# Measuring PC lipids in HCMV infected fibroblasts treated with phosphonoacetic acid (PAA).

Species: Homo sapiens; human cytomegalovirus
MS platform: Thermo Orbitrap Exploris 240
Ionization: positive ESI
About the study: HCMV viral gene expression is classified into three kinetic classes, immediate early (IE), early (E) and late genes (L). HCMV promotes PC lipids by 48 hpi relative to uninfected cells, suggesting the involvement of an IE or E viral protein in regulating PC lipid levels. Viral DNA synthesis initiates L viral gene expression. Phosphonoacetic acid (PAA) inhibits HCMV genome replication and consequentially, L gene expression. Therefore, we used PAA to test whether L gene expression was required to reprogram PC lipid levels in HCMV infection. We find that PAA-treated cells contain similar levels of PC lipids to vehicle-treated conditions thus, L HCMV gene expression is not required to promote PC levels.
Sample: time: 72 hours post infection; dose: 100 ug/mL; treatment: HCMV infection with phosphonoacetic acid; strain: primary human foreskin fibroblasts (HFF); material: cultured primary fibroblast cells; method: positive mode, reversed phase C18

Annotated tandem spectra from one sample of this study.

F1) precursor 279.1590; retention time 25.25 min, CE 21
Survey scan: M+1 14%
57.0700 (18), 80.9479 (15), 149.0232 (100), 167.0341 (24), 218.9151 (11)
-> Ion formula C16H23O4+; adduct and structure open. Likely class: Benzene and substituted derivatives.
Chance of each structure for C16H22O4 [M+H]+: O=C1CCC2(CC1)OOC1(O2)C2CC3CC(C2)CC1C3: 14%; Octyl hydrogen phthalate, CCCCCCCCOC(=O)c1ccccc1C(=O)O: 5%; Diisobutyl phthalate, CC(C)COC(=O)c1ccccc1C(=O)OCC(C)C: 4%; Dibutyl phthalate, CCCCOC(=O)c1ccccc1C(=O)OCCCC: 3%; none of these: 74%
Peaks: 57.0700 C4H9+; 149.0232 C8H5O3+ (loss of C8H18O); 167.0341 C8H7O4+ (loss of C8H16)

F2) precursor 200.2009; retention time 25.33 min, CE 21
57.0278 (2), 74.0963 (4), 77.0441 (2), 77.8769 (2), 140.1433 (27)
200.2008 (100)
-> Ion formula C12H26NO+; adduct and structure open.
Peaks: 74.0963 C4H12N+ (loss of C8H14O); 140.1433 C9H18N+ (loss of C3H8O); 200.2008 precursor

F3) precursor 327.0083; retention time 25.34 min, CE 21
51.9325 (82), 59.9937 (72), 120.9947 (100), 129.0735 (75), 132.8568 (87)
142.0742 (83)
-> No confident match or formula.

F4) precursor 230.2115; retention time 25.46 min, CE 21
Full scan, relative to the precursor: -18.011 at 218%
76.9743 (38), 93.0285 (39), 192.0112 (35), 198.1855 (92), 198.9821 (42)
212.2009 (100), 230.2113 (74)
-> Ion formula C13H28NO2+; adduct and structure open.
Chance of each structure for C13H27NO2 [M+H]+: 12-(methylamino)dodecanoic acid, CNCCCCCCCCCCCC(=O)O: 12%; none of these: 88%
Peaks: 198.1855 C12H24NO+ (loss of CH4O); 212.2009 C13H26NO+ (loss of H2O); 230.2113 precursor

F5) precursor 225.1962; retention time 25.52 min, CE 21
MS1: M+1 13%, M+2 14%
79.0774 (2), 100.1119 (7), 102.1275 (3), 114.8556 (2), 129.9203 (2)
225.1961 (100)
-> Ion formula C13H25N2O+; adduct and structure open.
Chance of each structure for C13H24N2O [M+H]+: Dicyclohexylurea, O=C(NC1CCCCC1)NC1CCCCC1: 36%; none of these: 64%
Peaks: 100.1119 C6H14N+ (loss of C7H11NO); 102.1275 C6H16N+ (loss of C7H9NO); 225.1961 precursor

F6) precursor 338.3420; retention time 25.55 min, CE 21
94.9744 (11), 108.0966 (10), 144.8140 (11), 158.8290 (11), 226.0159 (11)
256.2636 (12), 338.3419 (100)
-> Unknown.

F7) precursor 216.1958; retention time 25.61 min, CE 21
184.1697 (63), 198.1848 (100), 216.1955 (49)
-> Likely formula C12H25NO2 ([M+H]+, ion C12H26NO2+).
Peaks: 184.1697 C11H22NO+ (loss of CH4O); 198.1848 C12H24NO+ (loss of H2O); 216.1955 precursor

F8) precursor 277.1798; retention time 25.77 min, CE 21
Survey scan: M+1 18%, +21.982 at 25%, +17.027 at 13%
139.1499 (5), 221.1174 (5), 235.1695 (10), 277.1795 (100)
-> Ion formula C17H25O3+; adduct and structure open.
Peaks: 221.1174 C13H17O3+ (loss of C4H8); 235.1695 C15H23O2+ (loss of C2H2O); 277.1795 precursor

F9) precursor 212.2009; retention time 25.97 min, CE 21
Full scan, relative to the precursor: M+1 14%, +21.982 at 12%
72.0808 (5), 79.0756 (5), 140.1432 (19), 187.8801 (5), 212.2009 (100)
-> Ion formula C13H26NO+; adduct and structure open.
Peaks: 72.0808 C4H10N+ (loss of C9H16O); 140.1432 C9H18N+ (loss of C4H8O); 212.2009 precursor

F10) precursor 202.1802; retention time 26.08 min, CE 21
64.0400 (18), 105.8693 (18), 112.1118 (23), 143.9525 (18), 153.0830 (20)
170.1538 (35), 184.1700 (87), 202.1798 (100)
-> Likely formula C11H23NO2 ([M+H]+, ion C11H24NO2+).
Chance of each structure for C11H23NO2 [M+H]+: 11-aminoundecanoicacid, NCCCCCCCCCCC(=O)O: 10%; none of these: 90%
Peaks: 64.0400 CH6NO2+ (loss of C10H18); 112.1118 C7H14N+ (loss of C4H10O2); 170.1538 C10H20NO+ (loss of CH4O); 184.1700 C11H22NO+ (loss of H2O); 202.1798 precursor

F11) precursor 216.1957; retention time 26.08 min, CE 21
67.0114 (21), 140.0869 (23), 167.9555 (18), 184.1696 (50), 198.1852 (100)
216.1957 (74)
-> Ion formula C12H26NO2+; adduct and structure open.
Peaks: 184.1696 C11H22NO+ (loss of CH4O); 198.1852 C12H24NO+ (loss of H2O); 216.1957 precursor

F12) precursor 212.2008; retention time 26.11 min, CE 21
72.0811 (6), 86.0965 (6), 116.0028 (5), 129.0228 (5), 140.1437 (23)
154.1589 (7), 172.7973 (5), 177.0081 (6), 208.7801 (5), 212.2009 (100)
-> Ion formula C13H26NO+; adduct and structure open.
Peaks: 72.0811 C4H10N+ (loss of C9H16O); 86.0965 C5H12N+ (loss of C8H14O); 140.1437 C9H18N+ (loss of C4H8O); 154.1589 C10H20N+ (loss of C3H6O); 212.2009 precursor

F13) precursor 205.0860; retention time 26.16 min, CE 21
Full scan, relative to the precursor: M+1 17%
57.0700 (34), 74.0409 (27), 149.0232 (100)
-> Ion formula C12H13O3+; adduct and structure open.
Chance of each structure: Monobutyl phthalate, CCCCOC(=O)c1ccccc1C(=O)O as [M+H-H2O]+: 30%; c1ccc2c(c1)C1OC1COCC1OC21 as [M+H]+: 4%; none of these: 66%
Peaks: 57.0700 C4H9+ (loss of C8H4O3); 149.0232 C8H5O3+ (loss of C4H8)

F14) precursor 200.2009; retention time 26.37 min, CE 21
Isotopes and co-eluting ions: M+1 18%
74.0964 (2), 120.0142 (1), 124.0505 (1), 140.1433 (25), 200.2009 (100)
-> Ion formula C12H26NO+; adduct and structure open.
Peaks: 74.0964 C4H12N+ (loss of C8H14O); 140.1433 C9H18N+ (loss of C3H8O); 200.2009 precursor

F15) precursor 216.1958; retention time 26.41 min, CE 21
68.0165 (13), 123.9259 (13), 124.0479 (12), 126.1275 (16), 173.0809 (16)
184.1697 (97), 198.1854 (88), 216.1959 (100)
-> Likely formula C12H25NO2 ([M+H]+, ion C12H26NO2+).
Peaks: 126.1275 C8H16N+ (loss of C4H10O2); 184.1697 C11H22NO+ (loss of CH4O); 198.1854 C12H24NO+ (loss of H2O); 216.1959 precursor

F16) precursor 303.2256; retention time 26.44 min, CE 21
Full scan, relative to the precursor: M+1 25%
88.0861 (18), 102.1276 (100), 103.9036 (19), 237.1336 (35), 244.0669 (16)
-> No annotation.

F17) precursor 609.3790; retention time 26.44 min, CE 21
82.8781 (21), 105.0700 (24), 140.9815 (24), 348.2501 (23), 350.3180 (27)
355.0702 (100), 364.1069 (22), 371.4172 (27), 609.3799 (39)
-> No annotation.

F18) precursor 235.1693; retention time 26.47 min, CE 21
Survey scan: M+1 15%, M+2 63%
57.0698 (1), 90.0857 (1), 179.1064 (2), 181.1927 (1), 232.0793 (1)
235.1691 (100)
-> Ion formula C15H23O2+; adduct and structure open.
Chance of each structure for C15H22O2 [M+H]+: 3,5-Di-tert-butylsalicylaldehyde, CC(C)(C)c1cc(C=O)c(O)c(C(C)(C)C)c1: 23%; 3,5-Ditert-butyl-4-hydroxybenzaldehyde, CC(C)(C)c1cc(C=O)cc(C(C)(C)C)c1O: 9%; 1-(4-butoxyphenyl)pentan-1-one, CCCCOc1ccc(C(=O)CCCC)cc1: 3%; none of these: 65%
Peaks: 57.0698 C4H9+ (loss of C11H14O2); 179.1064 C11H15O2+ (loss of C4H8); 235.1691 precursor

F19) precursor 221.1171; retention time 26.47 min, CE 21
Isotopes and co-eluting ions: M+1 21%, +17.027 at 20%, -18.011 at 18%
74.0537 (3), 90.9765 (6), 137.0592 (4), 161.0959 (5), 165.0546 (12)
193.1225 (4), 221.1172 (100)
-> Ion formula C13H17O3+; adduct and structure open.
Peaks: 137.0592 C8H9O2+ (loss of C5H8O); 161.0959 C11H13O+ (loss of C2H4O2); 165.0546 C9H9O3+ (loss of C4H8); 193.1225 C12H17O2+ (loss of CO); 221.1172 precursor

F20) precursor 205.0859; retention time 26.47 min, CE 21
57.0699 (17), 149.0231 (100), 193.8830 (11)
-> Ion formula C12H13O3+; adduct and structure open.
Chance of each structure for C12H14O4 [M+H-H2O]+: Monobutyl phthalate, CCCCOC(=O)c1ccccc1C(=O)O: 30%; none of these: 70%
Peaks: 57.0699 C4H9+ (loss of C8H4O3); 149.0231 C8H5O3+ (loss of C4H8)

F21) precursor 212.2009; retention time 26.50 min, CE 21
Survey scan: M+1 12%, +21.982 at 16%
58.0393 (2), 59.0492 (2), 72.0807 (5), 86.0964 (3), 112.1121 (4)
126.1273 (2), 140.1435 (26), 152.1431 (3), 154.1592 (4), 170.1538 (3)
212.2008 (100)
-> Ion formula C13H26NO+; adduct and structure open.
Peaks: 59.0492 C3H7O+ (loss of C10H19N); 72.0807 C4H10N+ (loss of C9H16O); 86.0964 C5H12N+ (loss of C8H14O); 112.1121 C7H14N+ (loss of C6H12O); 126.1273 C8H16N+ (loss of C5H10O); 140.1435 C9H18N+ (loss of C4H8O); 152.1431 C10H18N+ (loss of C3H8O); 154.1592 C10H20N+ (loss of C3H6O); 170.1538 C10H20NO+ (loss of C3H6); 212.2008 precursor

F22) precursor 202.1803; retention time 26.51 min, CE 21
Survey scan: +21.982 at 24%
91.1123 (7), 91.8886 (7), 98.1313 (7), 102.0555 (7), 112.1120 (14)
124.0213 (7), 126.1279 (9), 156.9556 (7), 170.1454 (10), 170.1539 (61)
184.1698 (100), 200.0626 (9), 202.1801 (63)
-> Likely formula C11H23NO2 ([M+H]+, ion C11H24NO2+).
Chance of each structure for C11H23NO2 [M+H]+: 11-aminoundecanoicacid, NCCCCCCCCCCC(=O)O: 11%; none of these: 89%
Peaks: 102.0555 C4H8NO2+ (loss of C7H16); 112.1120 C7H14N+ (loss of C4H10O2); 126.1279 C8H16N+ (loss of C3H8O2); 170.1539 C10H20NO+ (loss of CH4O); 184.1698 C11H22NO+ (loss of H2O); 202.1801 precursor

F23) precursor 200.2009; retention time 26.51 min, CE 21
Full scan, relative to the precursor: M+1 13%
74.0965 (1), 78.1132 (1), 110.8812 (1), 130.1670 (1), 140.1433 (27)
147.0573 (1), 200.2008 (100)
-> Ion formula C12H26NO+; adduct and structure open.
Peaks: 140.1433 C9H18N+ (loss of C3H8O); 200.2008 precursor

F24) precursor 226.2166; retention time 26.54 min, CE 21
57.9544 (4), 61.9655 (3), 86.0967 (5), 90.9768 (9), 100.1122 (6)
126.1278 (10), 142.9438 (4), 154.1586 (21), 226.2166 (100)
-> Ion formula C14H28NO+; adduct and structure open.
Peaks: 86.0967 C5H12N+ (loss of C9H16O); 100.1122 C6H14N+ (loss of C8H14O); 126.1278 C8H16N+ (loss of C6H12O); 154.1586 C10H20N+ (loss of C4H8O); 226.2166 precursor

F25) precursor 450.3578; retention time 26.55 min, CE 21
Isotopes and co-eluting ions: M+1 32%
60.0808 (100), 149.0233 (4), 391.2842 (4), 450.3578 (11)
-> Ion formula C27H48NO4+; adduct and structure open.
Peaks: 60.0808 C3H10N+; 149.0233 C8H5O3+; 450.3578 precursor
